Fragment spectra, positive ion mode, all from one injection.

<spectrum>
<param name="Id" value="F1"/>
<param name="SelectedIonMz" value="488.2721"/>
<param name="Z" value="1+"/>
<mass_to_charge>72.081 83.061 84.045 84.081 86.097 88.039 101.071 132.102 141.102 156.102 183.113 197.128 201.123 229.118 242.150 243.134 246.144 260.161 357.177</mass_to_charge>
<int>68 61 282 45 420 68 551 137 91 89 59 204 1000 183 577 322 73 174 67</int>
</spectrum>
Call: Ion C21H38N5O8+, likely [M+H]+ of C21H37N5O8; structure open. Confidence 0.97. It comes off at 2.9 min.
Peaks:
72.081 = C4H10N+
83.061 = C4H7N2+
84.045 = C4H6NO+
84.081 = C5H10N+
86.097 = C5H12N+
88.039 = C3H6NO2+
101.071 = C4H9N2O+
132.102 = C6H14NO2+
141.102 = C7H13N2O+
156.102 = C8H14NO2+
183.113 = C9H15N2O2+
197.128 = C10H17N2O2+
201.123 = C9H17N2O3+
229.118 = C10H17N2O4+
242.150 = C11H20N3O3+
243.134 = C11H19N2O4+
246.144 = C10H20N3O4+
260.161 = C11H22N3O4+
357.177 = C15H25N4O6+

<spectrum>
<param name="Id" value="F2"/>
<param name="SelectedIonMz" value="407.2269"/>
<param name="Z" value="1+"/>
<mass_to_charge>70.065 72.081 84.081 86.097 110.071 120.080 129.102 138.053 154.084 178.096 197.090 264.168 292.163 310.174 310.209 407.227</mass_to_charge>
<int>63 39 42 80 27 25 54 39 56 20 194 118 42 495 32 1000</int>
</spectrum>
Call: Ion C18H32N4NaO5+, likely [M+Na]+ of C18H32N4O5; structure open. Confidence 0.99. It comes off at 2.7 min.
Peaks:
70.065 = C4H8N+
72.081 = C4H10N+
84.081 = C5H10N+
86.097 = C5H12N+
110.071 = C5H8N3+
120.080 = C8H10N+
129.102 = C6H13N2O+
138.053 = C5H9NNaO2+
154.084 = C6H13NNaO2+
197.090 = C7H14N2NaO3+
264.168 = C12H23N3NaO2+
292.163 = C13H23N3NaO3+
310.174 = C13H25N3NaO4+ loss of C5H7NO
407.227 = C18H32N4NaO5+ precursor

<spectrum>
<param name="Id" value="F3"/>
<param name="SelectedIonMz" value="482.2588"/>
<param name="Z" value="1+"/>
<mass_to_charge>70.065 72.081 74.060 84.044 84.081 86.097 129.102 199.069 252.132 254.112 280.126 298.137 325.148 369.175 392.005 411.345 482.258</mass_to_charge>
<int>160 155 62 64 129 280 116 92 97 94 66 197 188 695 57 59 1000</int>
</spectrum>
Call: Ion C20H37N5NaO7+, likely [M+Na]+ of C20H37N5O7; structure open. Confidence 0.93. It comes off at 2.6 min.
Peaks:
70.065 = C4H8N+
72.081 = C4H10N+
74.060 = C3H8NO+
84.044 = C4H6NO+
84.081 = C5H10N+
86.097 = C5H12N+
129.102 = C6H13N2O+
199.069 = C6H12N2NaO4+
252.132 = C10H19N3NaO3+
254.112 = C9H17N3NaO4+
325.148 = C12H22N4NaO5+
369.175 = C14H26N4NaO6+
482.258 = C20H37N5NaO7+ precursor

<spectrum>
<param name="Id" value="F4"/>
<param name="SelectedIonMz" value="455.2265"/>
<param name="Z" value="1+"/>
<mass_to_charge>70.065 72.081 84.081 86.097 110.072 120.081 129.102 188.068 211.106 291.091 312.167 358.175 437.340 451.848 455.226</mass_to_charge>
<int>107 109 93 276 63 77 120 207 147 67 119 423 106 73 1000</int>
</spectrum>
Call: Ion C22H32N4NaO5+, likely [M+Na]+ of C22H32N4O5; structure open. Confidence 0.96. It comes off at 2.9 min.
Peaks:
70.065 = C4H8N+
72.081 = C4H10N+
84.081 = C5H10N+
86.097 = C5H12N+
110.072 = C5H8N3+
120.081 = C8H10N+
129.102 = C6H13N2O+
188.068 = C9H11NNaO2+
211.106 = C8H16N2NaO3+
312.167 = C16H23N3NaO2+
358.175 = C19H24N3O4+ loss of C3H8NNaO
455.226 = C22H32N4NaO5+ precursor

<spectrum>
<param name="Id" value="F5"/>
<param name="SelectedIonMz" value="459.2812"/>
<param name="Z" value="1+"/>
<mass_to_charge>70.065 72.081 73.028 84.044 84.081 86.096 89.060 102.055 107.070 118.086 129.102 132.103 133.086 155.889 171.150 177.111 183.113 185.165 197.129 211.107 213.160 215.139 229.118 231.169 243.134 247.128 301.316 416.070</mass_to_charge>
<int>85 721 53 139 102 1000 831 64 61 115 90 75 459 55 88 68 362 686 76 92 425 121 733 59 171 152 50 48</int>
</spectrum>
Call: Ion C21H39N4O7+, likely [M+H]+ of C21H38N4O7; structure open. Confidence 0.92. It comes off at 2.8 min.
Peaks:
70.065 = C4H8N+
72.081 = C4H10N+
73.028 = C3H5O2+
84.044 = C4H6NO+
84.081 = C5H10N+
86.096 = C5H12N+
89.060 = C4H9O2+
102.055 = C4H8NO2+
107.070 = C4H11O3+
118.086 = C5H12NO2+
129.102 = C6H13N2O+
132.103 = C6H14NO2+
133.086 = C6H13O3+
171.150 = C9H19N2O+
183.113 = C9H15N2O2+
185.165 = C10H21N2O+
197.129 = C10H17N2O2+
211.107 = C10H15N2O3+
213.160 = C11H21N2O2+
215.139 = C10H19N2O3+
229.118 = C10H17N2O4+
243.134 = C11H19N2O4+
247.128 = C10H19N2O5+
Ranked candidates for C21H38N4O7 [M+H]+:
0.16 CC(C)CC(NC(=O)C(NC(=O)C(N)CCC(=O)O)C(C)C)C(=O)NC(C(=O)O)C(C)C (in silico)
0.84 none of these

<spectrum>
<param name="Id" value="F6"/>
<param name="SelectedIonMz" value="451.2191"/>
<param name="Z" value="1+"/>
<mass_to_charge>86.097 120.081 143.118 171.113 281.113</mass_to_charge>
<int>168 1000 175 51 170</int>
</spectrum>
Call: Ion C21H31N4O7+, likely [M+H]+ of C21H30N4O7; structure open. Likely class: Polypeptides. Confidence 0.99. It comes off at 3.0 min.
Peaks:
86.097 = C5H12N+
120.081 = C8H10N+
143.118 = C7H15N2O+
171.113 = C8H15N2O2+
281.113 = C13H17N2O5+

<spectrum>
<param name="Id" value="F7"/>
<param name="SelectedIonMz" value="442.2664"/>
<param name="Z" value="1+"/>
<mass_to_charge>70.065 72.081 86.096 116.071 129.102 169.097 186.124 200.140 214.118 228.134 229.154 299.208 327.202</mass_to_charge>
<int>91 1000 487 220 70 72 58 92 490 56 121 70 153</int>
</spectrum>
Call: Ion C20H36N5O6+, likely [M+H]+ of C20H35N5O6; structure open. Confidence 1.00. It comes off at 2.7 min.
Peaks:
70.065 = C4H8N+
72.081 = C4H10N+
86.096 = C5H12N+
116.071 = C5H10NO2+
129.102 = C6H13N2O+
169.097 = C8H13N2O2+
186.124 = C8H16N3O2+
200.140 = C9H18N3O2+
214.118 = C9H16N3O3+
228.134 = C10H18N3O3+
229.154 = C11H21N2O3+
299.208 = C14H27N4O3+
327.202 = C15H27N4O4+

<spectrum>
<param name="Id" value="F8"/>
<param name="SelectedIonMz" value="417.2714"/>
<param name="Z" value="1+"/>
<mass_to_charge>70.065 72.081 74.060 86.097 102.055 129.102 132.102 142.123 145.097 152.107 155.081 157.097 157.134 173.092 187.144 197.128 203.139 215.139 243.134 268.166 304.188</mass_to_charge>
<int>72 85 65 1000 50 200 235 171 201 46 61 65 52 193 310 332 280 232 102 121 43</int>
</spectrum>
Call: Ion C19H37N4O6+, likely [M+H]+ of C19H36N4O6; structure open. Likely class: Polypeptides. Confidence 0.98. It comes off at 2.6 min.
Peaks:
70.065 = C4H8N+
72.081 = C4H10N+
74.060 = C3H8NO+
86.097 = C5H12N+
102.055 = C4H8NO2+
129.102 = C6H13N2O+
132.102 = C6H14NO2+
142.123 = C8H16NO+
145.097 = C6H13N2O2+
152.107 = C9H14NO+
155.081 = C7H11N2O2+
157.097 = C7H13N2O2+
157.134 = C8H17N2O+
173.092 = C7H13N2O3+
187.144 = C9H19N2O2+
197.128 = C10H17N2O2+
203.139 = C9H19N2O3+
215.139 = C10H19N2O3+
243.134 = C11H19N2O4+
268.166 = C13H22N3O3+

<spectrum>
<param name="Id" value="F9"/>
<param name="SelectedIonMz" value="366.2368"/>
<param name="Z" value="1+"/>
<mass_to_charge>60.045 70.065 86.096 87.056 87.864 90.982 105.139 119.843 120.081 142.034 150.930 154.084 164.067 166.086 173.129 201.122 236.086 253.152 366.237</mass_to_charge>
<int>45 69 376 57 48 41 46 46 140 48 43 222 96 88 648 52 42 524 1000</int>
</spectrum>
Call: Ion C17H33N3NaO4+, likely [M+Na]+ of C17H33N3O4; structure open. Confidence 0.93. It comes off at 2.9 min.
Peaks:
60.045 = C2H6NO+
70.065 = C4H8N+
86.096 = C5H12N+
87.056 = C3H7N2O+
120.081 = C8H10N+
154.084 = C6H13NNaO2+
166.086 = C9H12NO2+
173.129 = C8H17N2O2+
201.122 = C7H18N2NaO3+
253.152 = C11H22N2NaO3+
366.237 = C17H33N3NaO4+ precursor

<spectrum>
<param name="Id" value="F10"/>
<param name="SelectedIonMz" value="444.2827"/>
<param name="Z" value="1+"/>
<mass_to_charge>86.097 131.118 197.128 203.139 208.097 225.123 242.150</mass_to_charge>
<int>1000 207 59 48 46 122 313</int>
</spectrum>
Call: Ion C20H38N5O6+, likely [M+H]+ of C20H37N5O6; structure open. Confidence 1.00. It comes off at 2.5 min.
Peaks:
86.097 = C5H12N+
131.118 = C6H15N2O+
197.128 = C10H17N2O2+
203.139 = C9H19N2O3+
208.097 = C11H14NO3+
225.123 = C11H17N2O3+
242.150 = C11H20N3O3+

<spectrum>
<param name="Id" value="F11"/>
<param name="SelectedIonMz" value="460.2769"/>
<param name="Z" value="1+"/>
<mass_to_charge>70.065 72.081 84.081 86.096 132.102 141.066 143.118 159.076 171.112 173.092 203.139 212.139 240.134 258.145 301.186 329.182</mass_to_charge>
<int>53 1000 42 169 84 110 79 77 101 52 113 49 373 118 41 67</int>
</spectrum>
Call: Ion C20H38N5O7+, likely [M+H]+ of C20H37N5O7; structure open. Likely class: Carboxylic acids and derivatives. Confidence 0.98. It comes off at 2.6 min.
Peaks:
70.065 = C4H8N+
72.081 = C4H10N+
84.081 = C5H10N+
86.096 = C5H12N+
132.102 = C6H14NO2+
141.066 = C6H9N2O2+
143.118 = C7H15N2O+
159.076 = C6H11N2O3+
171.112 = C8H15N2O2+
173.092 = C7H13N2O3+
203.139 = C9H19N2O3+
212.139 = C10H18N3O2+
240.134 = C11H18N3O3+
258.145 = C11H20N3O4+
301.186 = C13H25N4O4+
329.182 = C14H25N4O5+

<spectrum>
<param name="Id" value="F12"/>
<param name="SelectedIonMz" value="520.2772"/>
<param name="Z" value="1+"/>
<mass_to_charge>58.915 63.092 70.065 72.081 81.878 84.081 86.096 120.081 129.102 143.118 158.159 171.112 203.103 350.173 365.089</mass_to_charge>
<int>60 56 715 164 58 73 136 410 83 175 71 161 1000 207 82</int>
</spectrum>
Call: Ion C25H38N5O7+, likely [M+H]+ of C25H37N5O7; structure open. Likely class: Polypeptides. Confidence 0.99. It comes off at 2.7 min.
Peaks:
70.065 = C4H8N+
72.081 = C4H10N+
84.081 = C5H10N+
86.096 = C5H12N+
120.081 = C8H10N+
129.102 = C6H13N2O+
143.118 = C7H15N2O+
171.112 = C8H15N2O2+
203.103 = C8H15N2O4+
350.173 = C19H26O6+•
Ranked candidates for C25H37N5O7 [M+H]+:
0.14 CC(N)C(=O)NC(C(=O)NC(Cc1ccccc1)C(=O)N1CCCC1C(=O)NC(CO)C(=O)O)C(C)C (in silico)
0.86 none of these

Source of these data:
Source given for the study: environmental samples
Instrument: Q Exactive
This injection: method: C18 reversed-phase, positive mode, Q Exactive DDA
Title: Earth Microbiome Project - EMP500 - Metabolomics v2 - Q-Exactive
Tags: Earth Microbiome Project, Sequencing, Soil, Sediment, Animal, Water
